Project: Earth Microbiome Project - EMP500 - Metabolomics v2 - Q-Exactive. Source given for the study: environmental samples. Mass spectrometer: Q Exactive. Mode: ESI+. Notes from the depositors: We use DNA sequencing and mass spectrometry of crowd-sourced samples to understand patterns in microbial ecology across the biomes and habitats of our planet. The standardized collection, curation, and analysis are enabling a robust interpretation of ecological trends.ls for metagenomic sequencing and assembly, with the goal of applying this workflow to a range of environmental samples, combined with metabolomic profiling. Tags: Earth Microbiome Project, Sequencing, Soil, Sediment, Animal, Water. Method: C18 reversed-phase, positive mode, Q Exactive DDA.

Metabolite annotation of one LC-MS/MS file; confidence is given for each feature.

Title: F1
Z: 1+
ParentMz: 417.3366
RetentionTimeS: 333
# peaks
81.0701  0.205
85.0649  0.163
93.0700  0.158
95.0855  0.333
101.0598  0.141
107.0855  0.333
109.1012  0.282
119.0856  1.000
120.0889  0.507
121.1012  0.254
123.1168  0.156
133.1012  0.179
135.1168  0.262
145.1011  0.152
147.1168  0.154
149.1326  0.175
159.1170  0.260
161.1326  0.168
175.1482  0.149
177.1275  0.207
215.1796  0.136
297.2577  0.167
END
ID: Composition C27H45O3+; not identified further.
Assigned peaks: 81.0701: C6H9+; 85.0649: C5H9O+; 93.0700: C7H9+; 95.0855: C7H11+; 101.0598: C5H9O2+; 107.0855: C8H11+; 109.1012: C8H13+; 119.0856: C9H11+; 123.1168: C9H15+; 145.1011: C11H13+; 147.1168: C11H15+; 149.1326: C11H17+; 159.1170: C12H15+; 161.1326: C12H17+; 175.1482: C13H19+; 177.1275: C12H17O+; 215.1796: C16H23+; 297.2577: C22H33+

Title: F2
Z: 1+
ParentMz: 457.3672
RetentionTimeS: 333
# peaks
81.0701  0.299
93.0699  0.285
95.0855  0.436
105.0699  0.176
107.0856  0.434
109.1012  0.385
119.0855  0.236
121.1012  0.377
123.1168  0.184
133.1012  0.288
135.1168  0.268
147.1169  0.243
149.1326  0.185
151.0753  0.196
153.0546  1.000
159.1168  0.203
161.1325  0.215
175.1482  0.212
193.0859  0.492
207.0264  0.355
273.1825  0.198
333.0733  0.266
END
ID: Composition C30H49O3+; not identified further. Likely class: Prenol lipids.
Assigned peaks: 81.0701: C6H9+; 93.0699: C7H9+; 95.0855: C7H11+; 105.0699: C8H9+; 107.0856: C8H11+; 109.1012: C8H13+; 119.0855: C9H11+; 123.1168: C9H15+; 147.1169: C11H15+; 149.1326: C11H17+; 151.0753: C9H11O2+; 153.0546: C8H9O3+; 159.1168: C12H15+; 161.1325: C12H17+; 175.1482: C13H19+; 193.0859: C11H13O3+

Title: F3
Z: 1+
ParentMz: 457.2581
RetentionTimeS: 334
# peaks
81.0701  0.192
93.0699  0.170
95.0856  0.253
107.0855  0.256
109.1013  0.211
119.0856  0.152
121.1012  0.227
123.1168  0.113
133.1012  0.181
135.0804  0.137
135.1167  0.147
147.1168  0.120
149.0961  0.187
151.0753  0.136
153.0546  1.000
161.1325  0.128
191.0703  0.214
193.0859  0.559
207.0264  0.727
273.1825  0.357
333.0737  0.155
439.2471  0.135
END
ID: Composition C27H37O6+; not identified further.
Assigned peaks: 81.0701: C6H9+; 93.0699: C7H9+; 95.0856: C7H11+; 107.0855: C8H11+; 109.1013: C8H13+; 119.0856: C9H11+; 123.1168: C9H15+; 135.0804: C9H11O+; 147.1168: C11H15+; 149.0961: C10H13O+; 151.0753: C9H11O2+; 153.0546: C8H9O3+; 161.1325: C12H17+; 191.0703: C11H11O3+; 193.0859: C11H13O3+; 439.2471: C27H35O5+ (H2O lost)

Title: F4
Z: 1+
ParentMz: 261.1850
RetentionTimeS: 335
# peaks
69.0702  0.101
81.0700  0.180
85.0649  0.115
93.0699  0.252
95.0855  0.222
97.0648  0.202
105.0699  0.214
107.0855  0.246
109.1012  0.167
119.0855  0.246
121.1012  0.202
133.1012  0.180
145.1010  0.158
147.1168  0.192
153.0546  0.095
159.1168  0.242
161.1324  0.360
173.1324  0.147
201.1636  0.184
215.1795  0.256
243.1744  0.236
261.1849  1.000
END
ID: Composition C17H25O2+; not identified further.
Assigned peaks: 69.0702: C5H9+; 81.0700: C6H9+; 85.0649: C5H9O+; 93.0699: C7H9+; 95.0855: C7H11+; 97.0648: C6H9O+; 105.0699: C8H9+; 107.0855: C8H11+; 109.1012: C8H13+; 119.0855: C9H11+; 145.1010: C11H13+; 147.1168: C11H15+; 159.1168: C12H15+; 161.1324: C12H17+; 173.1324: C13H17+ (C4H8O2 lost); 201.1636: C15H21+ (C2H4O2 lost); 215.1795: C16H23+ (CH2O2 lost); 243.1744: C17H23O+ (H2O lost); 261.1849: C17H25O2+ (precursor)
Possible structures for C17H24O2 [M+H]+ (probability): C=C1CCCC2(C)CC3OC(=O)C4(CC4C)C3CC12 (0.14); C=C1CCCC2(C)CC3OC(=O)C(=CCC)C3CC12 (0.03); C=C1CCC2C(C)C(=O)OC2C2(C)C(=C)CCC12C (0.03); not listed (0.80)

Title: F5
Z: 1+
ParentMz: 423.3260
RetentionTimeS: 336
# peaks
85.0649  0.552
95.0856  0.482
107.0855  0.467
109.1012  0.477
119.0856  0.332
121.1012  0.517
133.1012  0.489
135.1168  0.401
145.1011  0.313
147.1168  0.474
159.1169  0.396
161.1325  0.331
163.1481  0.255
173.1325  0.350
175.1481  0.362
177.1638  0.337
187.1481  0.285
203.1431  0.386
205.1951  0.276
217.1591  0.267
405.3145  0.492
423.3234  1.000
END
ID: Composition C29H43O2+; not identified further.
Assigned peaks: 85.0649: C5H9O+; 95.0856: C7H11+; 107.0855: C8H11+; 109.1012: C8H13+; 119.0856: C9H11+; 145.1011: C11H13+; 147.1168: C11H15+; 159.1169: C12H15+; 161.1325: C12H17+; 163.1481: C12H19+; 173.1325: C13H17+; 175.1481: C13H19+; 177.1638: C13H21+; 187.1481: C14H19+; 203.1431: C14H19O+; 205.1951: C15H25+; 217.1591: C15H21O+; 405.3145: C29H41O+ (H2O lost); 423.3234: C29H43O2+ (precursor)

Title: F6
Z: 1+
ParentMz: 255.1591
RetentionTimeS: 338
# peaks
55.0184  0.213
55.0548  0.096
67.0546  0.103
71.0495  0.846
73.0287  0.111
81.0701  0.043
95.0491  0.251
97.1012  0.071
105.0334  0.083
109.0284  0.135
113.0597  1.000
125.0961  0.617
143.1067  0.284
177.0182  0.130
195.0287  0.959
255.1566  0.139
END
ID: Composition C14H23O4+; not identified further.
Assigned peaks: 55.0184: C3H3O+; 55.0548: C4H7+; 67.0546: C5H7+; 71.0495: C4H7O+; 73.0287: C3H5O2+; 81.0701: C6H9+; 95.0491: C6H7O+; 97.1012: C7H13+; 105.0334: C7H5O+; 109.0284: C6H5O2+; 113.0597: C6H9O2+; 125.0961: C8H13O+; 143.1067: C8H15O2+; 255.1566: C14H23O4+ (precursor)

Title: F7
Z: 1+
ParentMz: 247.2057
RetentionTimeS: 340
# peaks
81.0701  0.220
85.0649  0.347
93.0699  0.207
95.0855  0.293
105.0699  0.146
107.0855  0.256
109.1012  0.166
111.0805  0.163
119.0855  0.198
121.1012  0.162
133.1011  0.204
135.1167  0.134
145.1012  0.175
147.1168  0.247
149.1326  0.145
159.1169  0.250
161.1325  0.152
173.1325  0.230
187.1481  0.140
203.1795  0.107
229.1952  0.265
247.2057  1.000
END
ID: Composition C17H27O+; not identified further.
Assigned peaks: 81.0701: C6H9+; 85.0649: C5H9O+; 93.0699: C7H9+; 95.0855: C7H11+; 105.0699: C8H9+; 107.0855: C8H11+; 109.1012: C8H13+; 111.0805: C7H11O+; 119.0855: C9H11+; 145.1012: C11H13+; 147.1168: C11H15+; 149.1326: C11H17+ (C6H10O lost); 159.1169: C12H15+ (C5H12O lost); 161.1325: C12H17+ (C5H10O lost); 173.1325: C13H17+ (C4H10O lost); 187.1481: C14H19+ (C3H8O lost); 203.1795: C15H23+ (C2H4O lost); 229.1952: C17H25+ (H2O lost); 247.2057: C17H27O+ (precursor)
Possible structures for C17H26O [M+H]+ (probability): CC(=O)CC1(C)C2CC3(CC=C2C)C(C)CCC13 (0.13); CCC=CCC=CCC=CCC=CCCC(C)=O (in silico) (0.03); not listed (0.84)

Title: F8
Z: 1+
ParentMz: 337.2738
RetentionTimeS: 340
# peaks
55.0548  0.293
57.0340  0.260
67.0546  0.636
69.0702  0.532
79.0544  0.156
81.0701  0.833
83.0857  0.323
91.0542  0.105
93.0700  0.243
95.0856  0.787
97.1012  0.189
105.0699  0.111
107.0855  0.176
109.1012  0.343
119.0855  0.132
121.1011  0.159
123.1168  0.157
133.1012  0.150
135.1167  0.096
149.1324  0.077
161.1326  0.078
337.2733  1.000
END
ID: Composition C21H37O3+; not identified further.
Assigned peaks: 55.0548: C4H7+; 57.0340: C3H5O+; 67.0546: C5H7+; 69.0702: C5H9+; 79.0544: C6H7+; 81.0701: C6H9+; 83.0857: C6H11+; 91.0542: C7H7+; 93.0700: C7H9+; 95.0856: C7H11+; 97.1012: C7H13+; 105.0699: C8H9+; 107.0855: C8H11+; 109.1012: C8H13+; 119.0855: C9H11+; 123.1168: C9H15+; 149.1324: C11H17+; 161.1326: C12H17+; 337.2733: C21H37O3+ (precursor)

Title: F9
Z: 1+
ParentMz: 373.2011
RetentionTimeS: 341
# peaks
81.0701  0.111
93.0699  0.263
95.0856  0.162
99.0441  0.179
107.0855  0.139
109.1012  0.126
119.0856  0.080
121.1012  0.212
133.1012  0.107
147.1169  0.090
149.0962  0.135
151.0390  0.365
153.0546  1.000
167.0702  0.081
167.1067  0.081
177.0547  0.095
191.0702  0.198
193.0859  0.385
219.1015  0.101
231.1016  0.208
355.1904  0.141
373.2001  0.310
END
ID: Composition C22H29O5+; not identified further. Likely class: Prenol lipids.
Assigned peaks: 81.0701: C6H9+; 93.0699: C7H9+; 95.0856: C7H11+; 99.0441: C5H7O2+; 107.0855: C8H11+; 109.1012: C8H13+; 119.0856: C9H11+; 147.1169: C11H15+; 149.0962: C10H13O+; 151.0390: C8H7O3+; 153.0546: C8H9O3+; 167.0702: C9H11O3+; 167.1067: C10H15O2+; 177.0547: C10H9O3+; 191.0702: C11H11O3+; 193.0859: C11H13O3+; 219.1015: C13H15O3+; 231.1016: C14H15O3+; 355.1904: C22H27O4+ (H2O lost); 373.2001: C22H29O5+ (precursor)

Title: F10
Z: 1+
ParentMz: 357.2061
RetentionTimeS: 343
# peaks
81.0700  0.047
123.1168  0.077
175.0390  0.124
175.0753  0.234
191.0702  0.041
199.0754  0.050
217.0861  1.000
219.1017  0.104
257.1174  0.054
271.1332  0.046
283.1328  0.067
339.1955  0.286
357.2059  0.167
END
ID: Composition C22H29O4+; not identified further.
Assigned peaks: 81.0700: C6H9+; 123.1168: C9H15+; 175.0390: C10H7O3+; 175.0753: C11H11O2+; 191.0702: C11H11O3+; 199.0754: C13H11O2+; 217.0861: C13H13O3+; 219.1017: C13H15O3+; 257.1174: C16H17O3+; 271.1332: C17H19O3+ (C5H10O lost); 283.1328: C18H19O3+ (C4H10O lost); 339.1955: C22H27O3+ (H2O lost); 357.2059: C22H29O4+ (precursor)

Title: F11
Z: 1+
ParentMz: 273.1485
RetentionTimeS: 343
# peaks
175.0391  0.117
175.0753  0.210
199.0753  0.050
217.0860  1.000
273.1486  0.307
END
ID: Composition C17H21O3+; not identified further.
Assigned peaks: 175.0391: C10H7O3+ (C7H14 lost); 175.0753: C11H11O2+ (C6H10O lost); 199.0753: C13H11O2+ (C4H10O lost); 217.0860: C13H13O3+ (C4H8 lost); 273.1486: C17H21O3+ (precursor)

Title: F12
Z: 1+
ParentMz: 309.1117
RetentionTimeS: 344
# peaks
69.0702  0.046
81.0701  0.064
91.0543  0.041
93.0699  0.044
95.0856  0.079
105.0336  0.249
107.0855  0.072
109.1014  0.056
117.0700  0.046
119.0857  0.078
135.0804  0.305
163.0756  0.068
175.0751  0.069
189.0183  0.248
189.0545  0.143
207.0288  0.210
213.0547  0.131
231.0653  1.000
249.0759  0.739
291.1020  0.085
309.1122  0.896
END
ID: Likely formula C19H16O4 ([M+H]+, ion C19H17O4+).
Assigned peaks: 69.0702: C5H9+; 81.0701: C6H9+; 91.0543: C7H7+; 93.0699: C7H9+; 95.0856: C7H11+; 105.0336: C7H5O+; 107.0855: C8H11+; 117.0700: C9H9+; 119.0857: C9H11+; 135.0804: C9H11O+; 163.0756: C10H11O2+; 175.0751: C11H11O2+; 189.0545: C11H9O3+; 213.0547: C13H9O3+ (C6H8O lost); 231.0653: C13H11O4+ (C6H6 lost); 291.1020: C19H15O3+ (H2O lost); 309.1122: C19H17O4+ (precursor)

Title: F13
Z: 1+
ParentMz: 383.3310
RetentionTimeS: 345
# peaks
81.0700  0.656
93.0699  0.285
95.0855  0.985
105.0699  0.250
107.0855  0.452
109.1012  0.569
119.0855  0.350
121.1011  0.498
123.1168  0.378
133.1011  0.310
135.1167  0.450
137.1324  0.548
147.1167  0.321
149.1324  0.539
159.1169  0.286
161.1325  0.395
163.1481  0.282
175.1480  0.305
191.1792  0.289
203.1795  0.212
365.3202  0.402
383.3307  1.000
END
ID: Composition C27H43O+; not identified further.
Assigned peaks: 81.0700: C6H9+; 93.0699: C7H9+; 95.0855: C7H11+; 105.0699: C8H9+; 107.0855: C8H11+; 109.1012: C8H13+; 119.0855: C9H11+; 123.1168: C9H15+; 137.1324: C10H17+; 147.1167: C11H15+; 149.1324: C11H17+; 159.1169: C12H15+; 161.1325: C12H17+; 163.1481: C12H19+; 175.1480: C13H19+; 191.1792: C14H23+; 203.1795: C15H23+; 365.3202: C27H41+ (H2O lost); 383.3307: C27H43O+ (precursor)

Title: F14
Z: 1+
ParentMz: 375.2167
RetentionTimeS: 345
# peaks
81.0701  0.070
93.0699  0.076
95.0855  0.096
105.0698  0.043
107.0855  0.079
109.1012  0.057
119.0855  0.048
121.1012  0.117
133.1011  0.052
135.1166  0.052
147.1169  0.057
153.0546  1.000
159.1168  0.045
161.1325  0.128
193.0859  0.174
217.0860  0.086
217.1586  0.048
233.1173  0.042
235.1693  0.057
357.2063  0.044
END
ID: Likely formula C22H30O5 ([M+H]+, ion C22H31O5+).
Assigned peaks: 81.0701: C6H9+; 93.0699: C7H9+; 95.0855: C7H11+; 105.0698: C8H9+; 107.0855: C8H11+; 109.1012: C8H13+; 119.0855: C9H11+; 147.1169: C11H15+; 153.0546: C8H9O3+; 159.1168: C12H15+; 161.1325: C12H17+; 193.0859: C11H13O3+; 217.0860: C13H13O3+; 217.1586: C15H21O+; 233.1173: C14H17O3+; 235.1693: C15H23O2+; 357.2063: C22H29O4+ (H2O lost)

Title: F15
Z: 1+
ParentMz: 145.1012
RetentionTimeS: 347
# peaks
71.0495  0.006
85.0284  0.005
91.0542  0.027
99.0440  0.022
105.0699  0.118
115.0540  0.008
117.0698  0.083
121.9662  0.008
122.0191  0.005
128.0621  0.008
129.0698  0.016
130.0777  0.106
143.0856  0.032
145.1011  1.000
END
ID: Composition C11H13+; not identified further.
Assigned peaks: 91.0542: C7H7+ (C4H6 lost); 105.0699: C8H9+ (C3H4 lost); 115.0540: C9H7+ (C2H6 lost); 117.0698: C9H9+ (C2H4 lost); 129.0698: C10H9+ (CH4 lost); 130.0777: C10H10+•; 145.1011: C11H13+ (precursor)

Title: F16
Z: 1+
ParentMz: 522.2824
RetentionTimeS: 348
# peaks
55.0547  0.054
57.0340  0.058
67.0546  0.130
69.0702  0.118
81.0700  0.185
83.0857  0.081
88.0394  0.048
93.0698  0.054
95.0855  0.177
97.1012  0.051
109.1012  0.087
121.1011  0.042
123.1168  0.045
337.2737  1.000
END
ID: Composition C24H45NO9P+; not identified further.
Assigned peaks: 55.0547: C4H7+; 57.0340: C3H5O+; 67.0546: C5H7+; 69.0702: C5H9+; 81.0700: C6H9+; 83.0857: C6H11+; 88.0394: C3H6NO2+; 93.0698: C7H9+; 95.0855: C7H11+; 97.1012: C7H13+; 109.1012: C8H13+; 123.1168: C9H15+; 337.2737: C21H37O3+

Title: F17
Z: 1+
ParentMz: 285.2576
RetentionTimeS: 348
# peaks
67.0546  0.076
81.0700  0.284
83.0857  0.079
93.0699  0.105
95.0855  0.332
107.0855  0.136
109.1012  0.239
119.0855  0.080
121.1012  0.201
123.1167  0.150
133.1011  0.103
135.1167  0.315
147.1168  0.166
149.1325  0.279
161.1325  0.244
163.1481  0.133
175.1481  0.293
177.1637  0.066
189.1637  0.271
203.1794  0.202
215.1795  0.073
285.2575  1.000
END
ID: Composition C21H33+; not identified further. Likely class: Steroids and steroid derivatives.
Assigned peaks: 67.0546: C5H7+; 81.0700: C6H9+; 83.0857: C6H11+; 93.0699: C7H9+; 95.0855: C7H11+; 107.0855: C8H11+; 109.1012: C8H13+; 119.0855: C9H11+; 123.1167: C9H15+; 147.1168: C11H15+; 149.1325: C11H17+; 161.1325: C12H17+; 163.1481: C12H19+; 175.1481: C13H19+; 177.1637: C13H21+; 189.1637: C14H21+ (C7H12 lost); 203.1794: C15H23+ (C6H10 lost); 215.1795: C16H23+ (C5H10 lost); 285.2575: C21H33+ (precursor)
Possible structures (probability): pregnanediol, CC(O)C1CCC2C3CCC4CC(O)CCC4(C)C3CCC12C as [M+H-2H2O]+ (0.46); 5alpha-pregnene-3beta-ol, C=CC1CCC2C3CCC4CC(O)CCC4(C)C3CCC12C as [M+H-H2O]+ (0.04); not listed (0.50)

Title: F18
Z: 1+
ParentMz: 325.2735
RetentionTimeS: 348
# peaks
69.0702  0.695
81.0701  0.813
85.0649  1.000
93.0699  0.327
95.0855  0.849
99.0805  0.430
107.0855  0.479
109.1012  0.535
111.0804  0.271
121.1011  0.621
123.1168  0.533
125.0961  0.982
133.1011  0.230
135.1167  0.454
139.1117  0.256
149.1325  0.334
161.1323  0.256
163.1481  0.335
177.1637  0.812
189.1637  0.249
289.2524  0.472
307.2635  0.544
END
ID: Likely formula C20H36O3 ([M+H]+, ion C20H37O3+).
Assigned peaks: 69.0702: C5H9+; 81.0701: C6H9+; 85.0649: C5H9O+; 93.0699: C7H9+; 95.0855: C7H11+; 99.0805: C6H11O+; 107.0855: C8H11+; 109.1012: C8H13+; 111.0804: C7H11O+; 123.1168: C9H15+; 125.0961: C8H13O+; 139.1117: C9H15O+; 149.1325: C11H17+; 161.1323: C12H17+; 163.1481: C12H19+; 177.1637: C13H21+; 289.2524: C20H33O+ (2 H2O lost); 307.2635: C20H35O2+ (H2O lost)

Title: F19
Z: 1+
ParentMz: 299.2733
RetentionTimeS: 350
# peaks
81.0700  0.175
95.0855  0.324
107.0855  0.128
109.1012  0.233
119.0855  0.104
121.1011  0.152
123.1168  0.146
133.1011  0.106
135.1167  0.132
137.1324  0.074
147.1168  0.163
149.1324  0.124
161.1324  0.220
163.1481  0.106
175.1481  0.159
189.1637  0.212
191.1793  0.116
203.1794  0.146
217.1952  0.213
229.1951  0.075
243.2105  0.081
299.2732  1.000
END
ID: Composition C22H35+; not identified further.
Assigned peaks: 81.0700: C6H9+; 95.0855: C7H11+; 107.0855: C8H11+; 109.1012: C8H13+; 119.0855: C9H11+; 123.1168: C9H15+; 137.1324: C10H17+; 147.1168: C11H15+; 149.1324: C11H17+; 161.1324: C12H17+; 163.1481: C12H19+; 175.1481: C13H19+; 189.1637: C14H21+; 191.1793: C14H23+; 203.1794: C15H23+ (C7H12 lost); 217.1952: C16H25+ (C6H10 lost); 229.1951: C17H25+ (C5H10 lost); 243.2105: C18H27+ (C4H8 lost); 299.2732: C22H35+ (precursor)

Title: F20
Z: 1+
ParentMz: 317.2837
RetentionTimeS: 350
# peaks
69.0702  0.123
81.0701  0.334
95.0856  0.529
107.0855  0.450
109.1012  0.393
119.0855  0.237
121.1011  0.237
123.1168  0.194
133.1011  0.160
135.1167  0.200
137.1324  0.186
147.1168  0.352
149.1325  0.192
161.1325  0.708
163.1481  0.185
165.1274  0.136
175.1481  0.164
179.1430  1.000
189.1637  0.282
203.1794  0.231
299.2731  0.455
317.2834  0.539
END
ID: Composition C22H37O+; not identified further.
Assigned peaks: 69.0702: C5H9+; 81.0701: C6H9+; 95.0856: C7H11+; 107.0855: C8H11+; 109.1012: C8H13+; 119.0855: C9H11+; 123.1168: C9H15+; 137.1324: C10H17+; 147.1168: C11H15+; 149.1325: C11H17+; 161.1325: C12H17+; 163.1481: C12H19+; 165.1274: C11H17O+; 175.1481: C13H19+; 179.1430: C12H19O+; 189.1637: C14H21+; 203.1794: C15H23+; 299.2731: C22H35+ (H2O lost); 317.2834: C22H37O+ (precursor)

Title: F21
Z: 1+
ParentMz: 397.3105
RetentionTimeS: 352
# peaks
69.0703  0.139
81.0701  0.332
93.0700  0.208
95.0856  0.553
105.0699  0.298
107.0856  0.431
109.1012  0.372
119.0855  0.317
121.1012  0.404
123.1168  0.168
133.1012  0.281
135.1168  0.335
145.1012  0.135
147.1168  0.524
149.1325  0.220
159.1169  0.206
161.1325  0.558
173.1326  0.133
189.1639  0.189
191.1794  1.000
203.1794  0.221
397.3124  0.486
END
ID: Composition C27H41O2+; not identified further.
Assigned peaks: 69.0703: C5H9+; 81.0701: C6H9+; 93.0700: C7H9+; 95.0856: C7H11+; 105.0699: C8H9+; 107.0856: C8H11+; 109.1012: C8H13+; 119.0855: C9H11+; 123.1168: C9H15+; 145.1012: C11H13+; 147.1168: C11H15+; 149.1325: C11H17+; 159.1169: C12H15+; 161.1325: C12H17+; 173.1326: C13H17+; 189.1639: C14H21+; 191.1794: C14H23+; 203.1794: C15H23+; 397.3124: C27H41O2+ (precursor)

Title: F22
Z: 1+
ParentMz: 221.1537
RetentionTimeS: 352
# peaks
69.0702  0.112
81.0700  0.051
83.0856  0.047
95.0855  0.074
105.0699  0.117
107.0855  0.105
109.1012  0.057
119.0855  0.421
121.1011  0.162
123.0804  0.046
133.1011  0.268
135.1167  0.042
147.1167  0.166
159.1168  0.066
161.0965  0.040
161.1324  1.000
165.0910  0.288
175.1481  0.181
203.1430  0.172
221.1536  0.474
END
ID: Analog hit: Walleminone | C=C1CC(O)C(O)C(C)C(=O)CC2C1CC2(C)C | [M+H-H2O]+ | delta -14.0157 | -CH2. Ion formula C14H21O2+. The scaffold is a hypothesis.
Assigned peaks: 69.0702: C5H9+; 81.0700: C6H9+; 83.0856: C6H11+; 95.0855: C7H11+; 105.0699: C8H9+; 107.0855: C8H11+; 109.1012: C8H13+; 119.0855: C9H11+; 123.0804: C8H11O+ (C6H10O lost); 147.1167: C11H15+ (C3H6O2 lost); 159.1168: C12H15+ (C2H6O2 lost); 161.0965: C11H13O+ (C3H8O lost); 161.1324: C12H17+ (C2H4O2 lost); 165.0910: C10H13O2+ (C4H8 lost); 175.1481: C13H19+ (CH2O2 lost); 203.1430: C14H19O+ (H2O lost); 221.1536: C14H21O2+ (precursor)

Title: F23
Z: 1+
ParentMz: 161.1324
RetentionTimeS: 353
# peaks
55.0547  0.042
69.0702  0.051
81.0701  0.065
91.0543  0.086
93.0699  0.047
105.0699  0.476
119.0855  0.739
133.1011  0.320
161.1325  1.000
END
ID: Composition C12H17+; not identified further.
Assigned peaks: 55.0547: C4H7+; 69.0702: C5H9+ (C7H8 lost); 81.0701: C6H9+ (C6H8 lost); 91.0543: C7H7+ (C5H10 lost); 93.0699: C7H9+ (C5H8 lost); 105.0699: C8H9+ (C4H8 lost); 119.0855: C9H11+ (C3H6 lost); 161.1325: C12H17+ (precursor)

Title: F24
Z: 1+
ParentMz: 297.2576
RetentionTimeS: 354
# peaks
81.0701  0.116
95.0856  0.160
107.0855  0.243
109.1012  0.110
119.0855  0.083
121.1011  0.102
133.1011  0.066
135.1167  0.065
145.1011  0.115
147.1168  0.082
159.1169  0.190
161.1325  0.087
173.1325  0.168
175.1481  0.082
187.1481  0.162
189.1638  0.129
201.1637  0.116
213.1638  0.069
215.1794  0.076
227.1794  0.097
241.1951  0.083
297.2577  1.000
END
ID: Composition C22H33+; not identified further.
Assigned peaks: 81.0701: C6H9+; 95.0856: C7H11+; 107.0855: C8H11+; 109.1012: C8H13+; 119.0855: C9H11+; 145.1011: C11H13+; 147.1168: C11H15+; 159.1169: C12H15+; 161.1325: C12H17+; 173.1325: C13H17+; 175.1481: C13H19+; 187.1481: C14H19+; 189.1638: C14H21+; 201.1637: C15H21+ (C7H12 lost); 213.1638: C16H21+ (C6H12 lost); 215.1794: C16H23+ (C6H10 lost); 227.1794: C17H23+ (C5H10 lost); 241.1951: C18H25+ (C4H8 lost); 297.2577: C22H33+ (precursor)

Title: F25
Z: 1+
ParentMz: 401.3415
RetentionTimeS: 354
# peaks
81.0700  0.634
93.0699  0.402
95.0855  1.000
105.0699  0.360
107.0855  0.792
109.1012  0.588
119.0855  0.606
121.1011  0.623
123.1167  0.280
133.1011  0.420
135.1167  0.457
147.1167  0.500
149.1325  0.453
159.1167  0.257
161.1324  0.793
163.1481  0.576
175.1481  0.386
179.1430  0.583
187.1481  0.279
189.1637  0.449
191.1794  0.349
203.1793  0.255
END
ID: Composition C27H45O2+; not identified further.
Assigned peaks: 81.0700: C6H9+; 93.0699: C7H9+; 95.0855: C7H11+; 105.0699: C8H9+; 107.0855: C8H11+; 109.1012: C8H13+; 119.0855: C9H11+; 123.1167: C9H15+; 147.1167: C11H15+; 149.1325: C11H17+; 159.1167: C12H15+; 161.1324: C12H17+; 163.1481: C12H19+; 175.1481: C13H19+; 179.1430: C12H19O+; 187.1481: C14H19+; 189.1637: C14H21+; 191.1794: C14H23+; 203.1793: C15H23+
